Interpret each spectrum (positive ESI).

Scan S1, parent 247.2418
strong (>30%): 247.2420 [C18H31+ (precursor)] 121.1011 [C9H13+] 135.1168 [C10H15+] 95.0855 [C7H11+] 81.0700 [C6H9+] 67.0546 [C5H7+] 109.1013 [C8H13+]
medium (5-30%): 93.0699 [C7H9+] 107.0856 [C8H11+] 149.1327 [C11H17+ (loss of C7H14)] 79.0544 [C6H7+] 83.0858 [C6H11+] 98.9842 123.1167 [C9H15+] 124.0869 151.1482 [C11H19+ (loss of C7H12)] 97.1012 [C7H13+] 55.0547 [C4H7+]
Annotation: The ion is C18H31+. Confidence 1.00. RT 6.6 min.

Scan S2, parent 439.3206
strong (>30%): 165.0912 [C10H13O2+]
medium (5-30%): 205.1224 [C13H17O2+] 135.1168 [C10H15+] 109.1011 [C8H13+] 107.0856 [C8H11+] 95.0855 [C7H11+] 81.0700 [C6H9+] 121.1013 [C9H13+] 133.1014 [C10H13+] 439.3184 [C29H43O3+ (precursor)] 149.0961 [C10H13O+] 93.0700 [C7H9+] 147.1169 [C11H15+] 105.0697 [C8H9+] 231.1381 [C15H19O2+] 266.2840 201.1641 [C15H21+] 123.1169 [C9H15+]
Annotation: The ion is C29H43O3+. Likely class: Prenol lipids. Confidence 1.00. RT 6.6 min.

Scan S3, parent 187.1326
strong (>30%): 109.1012 [C8H13+ (loss of C2H6O3)] 67.0546 [C5H7+]
medium (5-30%): 145.1013 173.1174 [C9H17O3+ (loss of CH2)] 131.0855 81.0702 [C6H9+] 88.0215 169.1013 119.0854 [C9H11+ (loss of CH8O3)] 83.0856 [C6H11+] 91.0543 [C7H7+ (loss of C3H12O3)] 155.1064 [C9H15O2+ (loss of CH4O)] 159.1165 95.0856 [C7H11+ (loss of C3H8O3)] 122.9640 141.0700 110.1046 117.0700 [C9H9+ (loss of CH10O3)]
Annotation: Ion C10H19O3+, likely [M+H]+ of C10H18O3; structure open. Confidence 0.96. RT 6.6 min.
Possible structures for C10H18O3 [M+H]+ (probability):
  0.33 Methyl 9-oxononanoate, COC(=O)CCCCCCCC=O
  0.67 something else

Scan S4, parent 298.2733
strong (>30%): 81.0700 [C6H9+] 71.0858 [C5H11+] 141.1273 [C9H17O+] 57.0703 [C4H9+] 95.0855 [C7H11+] 69.0702 [C5H9+] 83.0857 [C6H11+] 97.1012 [C7H13+] 67.0546 [C5H7+] 123.1167 [C9H15+] 245.2264 [C18H29+ (loss of 2 H2O + NH3)] 109.1012 [C8H13+] 111.1168 [C8H15+] 298.2730 [C18H36NO2+ (precursor)] 107.0856 [C8H11+]
medium (5-30%): 55.0547 [C4H7+] 133.1013 [C10H13+] 263.2365 [C18H31O+ (loss of H2O + NH3)]
Annotation: The ion is C18H36NO2+. Confidence 1.00. RT 6.6 min.

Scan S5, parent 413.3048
strong (>30%): 137.0595 [C8H9O2+] 177.0910 [C11H13O2+] 191.1067 [C12H15O2+] 135.1173 [C10H15+] 109.1010 [C8H13+]
medium (5-30%): 163.0754 [C10H11O2+] 95.0855 [C7H11+] 81.0700 [C6H9+] 395.2952 [C27H39O2+ (loss of H2O)] 121.1010 [C9H13+] 123.1168 [C9H15+] 133.1015 [C10H13+] 189.0911 [C12H13O2+] 85.0283 [C4H5O2+] 413.3080 [C27H41O3+ (precursor)] 107.0856 [C8H11+] 151.0757 [C9H11O2+] 153.1273 [C10H17O+]
Annotation: The ion is C27H41O3+. Confidence 1.00. RT 6.6 min.
Possible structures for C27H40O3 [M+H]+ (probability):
  0.18 CC(=CCCC1(C)CCc2cc(O)cc(C)c2O1)CCC=C(C)CCC(=O)C(C)C
  0.09 CC(=CCCC1(C)CCc2cc(O)cc(C)c2O1)CCCC(C)C(=O)C=CC(C)C
  0.06 CC(C)=CC(O)CC(C)=CCCC(C)=CCCC1(C)CCc2cc(O)cc(C)c2O1
  0.05 CC(=CCCC1(C)CCc2cc(O)cc(C)c2O1)CCC=C(C)CCC1OC1(C)C
  0.03 CC(=CCCC(C)=CCCC(C)=CCCC1(C)CCc2cc(O)cc(C)c2O1)CO
  0.59 something else

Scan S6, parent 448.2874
strong (>30%): 151.0752 [C9H11O2+] 75.0265 [C3H7S+] 298.2198 [C17H32NOS+] 191.1064 [C12H15O2+]
medium (5-30%): 92.0529 [C3H10NS+] 323.1675 [C18H27O3S+] 109.1011 [C8H13+] 448.2883 [C26H42NO3S+ (precursor)] 81.0699 [C6H9+] 250.2158 [C16H28NO+] 121.1011 [C9H13+] 95.0855 [C7H11+] 322.1643 189.1640 [C14H21+] 277.1623 [C17H25OS+] 205.1228 [C13H17O2+] 69.0700 [C5H9+] 107.0854 [C8H11+]
Annotation: The ion is C26H42NO3S+. Confidence 0.97. RT 6.6 min.

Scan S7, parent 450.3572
strong (>30%): 85.0285 [C4H5O2+] 450.3569 [C27H48NO4+ (precursor)] 95.0854 [C7H11+]
medium (5-30%): 60.0812 [C3H10N+] 81.0700 [C6H9+] 109.1011 [C8H13+] 67.0545 [C5H7+] 69.0703 [C5H9+]
weak (<5%): 93.0698 [C7H9+] 79.0544 83.0858 144.1014 107.0857 137.1328 55.0546 107.1229 200.2397 119.0852
Annotation: The ion is C27H48NO4+. Confidence 1.00. RT 6.7 min.

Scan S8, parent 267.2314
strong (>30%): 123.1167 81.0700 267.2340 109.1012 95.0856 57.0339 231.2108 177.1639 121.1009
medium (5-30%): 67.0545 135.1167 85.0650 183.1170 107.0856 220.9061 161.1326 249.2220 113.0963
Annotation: No confident match or formula. RT 6.7 min.

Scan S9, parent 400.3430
strong (>30%): 85.0285 [C4H5O2+] 400.3416 [C23H46NO4+ (precursor)]
medium (5-30%): 60.0812 [C3H10N+] 197.0809 95.0855 [C7H11+] 341.2693 [C20H37O4+ (loss of C3H9N)]
weak (<5%): 81.0701 [C6H9+] 107.0855 109.1013 144.1017 147.1168 121.1010 161.1324 135.1166 215.1791 93.0698
Annotation: [M+H]+ of CAR 16:0, C23H45NO4 (rule-based lipid annotation). RT 6.7 min.

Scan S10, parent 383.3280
strong (>30%): 70.0654 [C4H8N+]
medium (5-30%): 365.3197 383.3275 [C22H43N2O3+ (precursor)] 255.2103 121.1014 [C9H13+] 81.0699 [C6H9+]
weak (<5%): 95.0854 [C7H11+] 58.0657 280.2622 187.1485 107.0857 133.1013 [C10H13+] 161.1325 147.1167 119.0854 69.0700 [C5H9+] 105.0697 116.0707 [C5H10NO2+]
Annotation: Tentative: FA 17:1 amide of ornithine (C22H42N2O3, [M+H]+). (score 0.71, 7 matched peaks). RT 6.7 min.

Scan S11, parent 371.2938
strong (>30%): 371.2947 [C25H39O2+ (precursor)] 109.1013 [C8H13+] 95.0855 [C7H11+]
medium (5-30%): 147.1170 [C11H15+] 81.0701 [C6H9+] 135.1169 [C10H15+] 149.1325 [C11H17+] 161.1325 [C12H17+] 107.0856 [C8H11+] 235.1697 [C15H23O2+] 121.1013 [C9H13+] 215.1795 [C16H23+] 133.0609 133.1011 [C10H13+] 261.1844 [C17H25O2+] 175.1481 [C13H19+] 229.1953 [C17H25+] 119.0855 [C9H11+]
Annotation: The ion is C25H39O2+. Confidence 1.00. RT 6.7 min.

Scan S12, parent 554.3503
strong (>30%): 151.0755 [C9H11O2+] 126.0220 [C2H8NO3S+] 191.1066 [C12H15O2+]
medium (5-30%): 189.1276 [C13H17O+] 175.1112 [C12H15O+] 205.1218 [C13H17O2+] 177.0910 [C11H13O2+] 429.3382 [C25H49O3S+]
weak (<5%): 161.0968 81.0701 411.3276 95.0855 109.1015 152.0789 404.2839 69.0705 83.0858 135.0801
Annotation: Ion C30H52NO6S+, likely [M+H]+ of C30H51NO6S; structure open. Likely class: Prenol lipids. Confidence 0.95. RT 6.7 min.
Possible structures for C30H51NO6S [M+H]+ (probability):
  0.20 Cc1c(O)cc2c(c1C)OC(C)(CCCC(C)CCCC(C)CCCC(C)C(=O)NCCS(=O)(=O)O)CC2 (in silico)
  0.80 something else

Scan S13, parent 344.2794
strong (>30%): 76.0395 [C2H6NO2+]
medium (5-30%): 326.2687 [C19H36NO3+ (loss of H2O)] 83.0856 [C6H11+] 69.0702 [C5H9+] 97.1012 [C7H13+] 121.1012 [C9H13+] 81.0701 [C6H9+] 95.0856 [C7H11+] 135.1167 [C10H15+] 57.0703 [C4H9+] 149.1326 [C11H17+] 107.0855 [C8H11+]
weak (<5%): 233.2264 [C17H29+] 111.1168 [C8H15+] 67.0546 [C5H7+] 55.0547 [C4H7+] 93.0700 [C7H9+] 109.1012 [C8H13+]
Annotation: The ion is C19H38NO4+. Confidence 1.00. RT 6.8 min.

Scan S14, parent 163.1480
strong (>30%): 163.1481 [C12H19+ (precursor)] 81.0700 [C6H9+ (loss of C6H10)] 100.0244 107.0854 [C8H11+ (loss of C4H8)] 121.1011 [C9H13+ (loss of C3H6)] 93.0700 [C7H9+ (loss of C5H10)] 113.9638 67.0546 [C5H7+ (loss of C7H12)] 140.9728 95.0856 [C7H11+ (loss of C5H8)] 105.0336 79.0544 [C6H7+ (loss of C6H12)] 131.9743
medium (5-30%): 72.9374 118.0348 135.0804 135.1170 [C10H15+ (loss of C2H4)] 107.0492
Annotation: The ion is C12H19+. Confidence 0.98. RT 6.8 min.

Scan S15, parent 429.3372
strong (>30%): 151.0754 [C9H11O2+] 191.1065 [C12H15O2+] 115.0366 177.0911 [C11H13O2+] 205.1224 [C13H17O2+]
medium (5-30%): 388.2440 149.0959 [C10H13O+] 81.0699 [C6H9+] 95.0854 [C7H11+] 109.1012 [C8H13+] 135.0800 [C9H11O+] 97.1014 [C7H13+] 401.3049 [C26H41O3+ (loss of C2H4)]
weak (<5%): 165.0913 [C10H13O2+] 107.0858 [C8H11+] 159.1169 [C12H15+] 120.0031 167.0705 [C9H11O3+]
Annotation: The ion is C28H45O3+. Confidence 0.99. RT 6.8 min.
Possible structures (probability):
  0.14 13'-Carboxy-gamma-tocopherol, Cc1c(O)cc2c(c1C)OC(C)(CCCC(C)CCCC(C)CCCC(C)C(=O)O)CC2 as [M+H-H2O]+
  0.05 CC(C)=CCCC(C)=CCCC(C)=CCCC(C)(O)CCc1cc(O)c(C)c(C)c1O as [M+H]+
  0.04 CC(C)=CCCC(C)=CCCC(C)=CCCC(C)(O)CCc1c(C)c(O)cc(C)c1O as [M+H]+
  0.77 something else

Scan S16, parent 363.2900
strong (>30%): 123.0440 [C7H7O2+] 163.0754 [C10H11O2+] 149.0598 [C9H9O2+]
medium (5-30%): 363.2903 [C23H39O3+ (precursor)] 69.0702 [C5H9+] 137.0598 [C8H9O2+] 345.2797 [C23H37O2+ (loss of H2O)] 83.0856 [C6H11+] 97.1012 [C7H13+] 95.0854 [C7H11+]
weak (<5%): 177.0911 [C11H13O2+] 81.0700 [C6H9+] 124.0473 149.1078 55.0547 345.3214 57.0704
Annotation: The ion is C23H39O3+. Confidence 0.99. RT 6.8 min.

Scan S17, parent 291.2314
strong (>30%): 291.2310 [C19H31O2+ (precursor)] 121.1012 [C9H13+] 135.1166 [C10H15+] 93.0700 [C7H9+] 149.1327 [C11H17+] 81.0701 [C6H9+] 107.0856 [C8H11+] 79.0545 [C6H7+] 95.0854 [C7H11+] 67.0546 [C5H7+] 109.1011 [C8H13+]
medium (5-30%): 119.0855 [C9H11+] 163.1479 [C12H19+] 91.0541 [C7H7+] 161.1325 [C12H17+] 133.1012 [C10H13+] 69.0702 [C5H9+] 97.1009 [C7H13+]
Annotation: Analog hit: FA 18:3;O | [M+H-H2O]+ | delta +14.0157 | +CH2. That gives C19H31O2+. Most simply one more CH2 (methylated form or homolog), position undetermined. The scaffold is a hypothesis. RT 6.8 min.

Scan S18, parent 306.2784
strong (>30%): 264.2684 [C18H34N+ (loss of C2H2O)]
medium (5-30%): 306.2790 [C20H36NO+ (precursor)] 265.2735 93.0699 [C7H9+]
weak (<5%): 82.0653 [C5H8N+] 121.1013 [C9H13+] 79.0544 [C6H7+] 81.0692 95.0856 135.1168 67.0538 107.0847
Annotation: Tentative composition C20H36NO+. Confidence 0.74. RT 6.8 min.

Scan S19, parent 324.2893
strong (>30%): 264.2684 [C18H34N+ (loss of C2H4O2)]
medium (5-30%): 293.2107 265.2727 252.2686 [C17H34N+ (loss of C3H4O2)] 82.0653 306.2790 [C20H36NO+ (loss of H2O)]
weak (<5%): 81.0700 [C6H9+] 60.0448 [C2H6NO+] 79.0544 [C6H7+] 121.1011 [C9H13+] 67.0546 [C5H7+] 95.0855 [C7H11+] 93.0698 [C7H9+] 97.1012 [C7H13+] 71.0859 [C5H11+] 135.1166 [C10H15+] 107.0856 [C8H11+] 282.2789 [C18H36NO+ (loss of C2H2O)]
Annotation: Cer 18:1;O2/2:0, C20H39NO3, [M+H-H2O]+ (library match). Double-bond positions are not determined. RT 6.8 min.

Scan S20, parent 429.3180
strong (>30%): 429.3188 [C22H46NaO6+ (precursor)] 115.0366 [C3H8NaO3+]
weak (<5%): 191.1065 151.0755 [C9H11O2+] 337.2713 [C19H38NaO3+ (loss of C3H8O3)] 149.0964 [C10H13O+] 205.1226 177.0907 189.1274
Annotation: Ion C22H46NaO6+, likely [M+Na]+ of C22H46O6; structure open. Confidence 0.94. RT 6.8 min.

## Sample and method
Source: Homo sapiens
Acquired on: Q Exactive
Preparation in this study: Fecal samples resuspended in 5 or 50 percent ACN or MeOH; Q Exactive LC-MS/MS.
Run details: extract: 50% methanol; material: feces
Title: Fecal characterization test dataset
Tags: feces
